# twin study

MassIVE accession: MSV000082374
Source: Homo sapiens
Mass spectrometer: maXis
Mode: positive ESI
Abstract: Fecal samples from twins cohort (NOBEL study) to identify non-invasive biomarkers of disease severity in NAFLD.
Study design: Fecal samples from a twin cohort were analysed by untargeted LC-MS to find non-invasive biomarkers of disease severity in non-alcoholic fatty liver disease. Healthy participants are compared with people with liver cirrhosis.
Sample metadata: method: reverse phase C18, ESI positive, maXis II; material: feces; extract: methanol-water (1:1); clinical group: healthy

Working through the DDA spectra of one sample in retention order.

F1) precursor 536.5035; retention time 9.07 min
264.2687:100[C18H34N+] 262.2518:60[C18H32N+] 475.4484:38[C32H59O2+] 518.4894:36[C34H64NO2+] 236.2382:19 265.2687:18 519.5000:14 500.4794:12[C34H62NO+] 282.2845:11 457.4338:7 533.4537:7 252.2674:7[C17H34N+] 250.2549:7 263.2545:6 149.1313:6[C11H17+] 501.4865:6 81.0675:5 520.4908:5 82.0653:5[C5H8N+] 476.4502:5 283.2719:4 280.2629:4[C18H34NO+] 111.1066:4 121.1006:4 224.2343:4 488.4944:4 266.2910:3 125.0939:3
Ion C34H66NO3+, likely [M+H]+ of C34H65NO3; structure open. Estimated probability 0.94.

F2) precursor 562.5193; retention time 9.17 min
264.2680:100[C18H34N+] 544.5092:43[C36H66NO2+] 265.2705:19 545.5131:16 282.2782:15[C18H36NO+] 526.4980:11[C36H64NO+] 252.2684:6[C17H34N+] 514.4962:4 546.5147:4 527.4992:4 283.2852:3 262.2505:2 280.2622:2 247.2445:2 266.2745:2 253.2707:1
ceramide; Cer 18:1;O2/18:2; C36H67NO3; [M+H]+.

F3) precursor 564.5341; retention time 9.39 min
546.5220:100[C36H68NO2+] 284.2951:64 564.5319:31[precursor] 262.2534:24 547.5294:23 266.2841:22[C18H36N+] 302.3051:21[C18H40NO2+] 548.5298:16 562.5309:11 528.5088:10 300.2864:9 280.2678:9 263.2583:8 123.1161:6[C9H15+] 195.1730:6[C13H23O+] 266.2494:6 282.2741:6 95.0833:5 267.2841:5 561.3230:5 265.2491:5 546.5929:5 146.1150:4 164.1082:4 245.2228:4 237.2243:4 313.2810:4 322.2692:4
Ion C36H70NO3+, likely [M+H]+ of C36H69NO3; structure open. Estimated probability 0.93.

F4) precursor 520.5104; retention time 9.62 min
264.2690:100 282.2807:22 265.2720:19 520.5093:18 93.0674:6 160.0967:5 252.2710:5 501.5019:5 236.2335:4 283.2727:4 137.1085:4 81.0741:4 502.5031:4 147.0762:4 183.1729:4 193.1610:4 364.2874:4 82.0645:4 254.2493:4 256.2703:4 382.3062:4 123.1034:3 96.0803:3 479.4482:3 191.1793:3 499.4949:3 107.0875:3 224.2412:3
Precursor ion composition C34H66NO2+; no structure assigned.

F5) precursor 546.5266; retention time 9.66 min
264.2685:100[C18H34N+] 546.5231:46[precursor] 265.2726:42 282.2795:18 82.0652:15[C5H8N+] 144.0792:14[C10H10N+] 252.2672:13[C17H34N+] 501.5199:12 151.0688:11 145.0642:8[C10H9O+] 528.5154:8 124.0868:8 281.2847:8 302.2874:7 109.0984:7 271.1173:7 467.0670:7 532.5587:7 137.1321:6[C10H17+] 163.8693:6 172.1206:6 183.1135:6 191.0979:6 262.2517:6[C18H32N+] 276.2370:6 163.1087:5 187.0939:5 334.2531:5
Ion formula probably C36H68NO2+. Another ion of the same compound would help confirm this. Estimated probability 0.58.
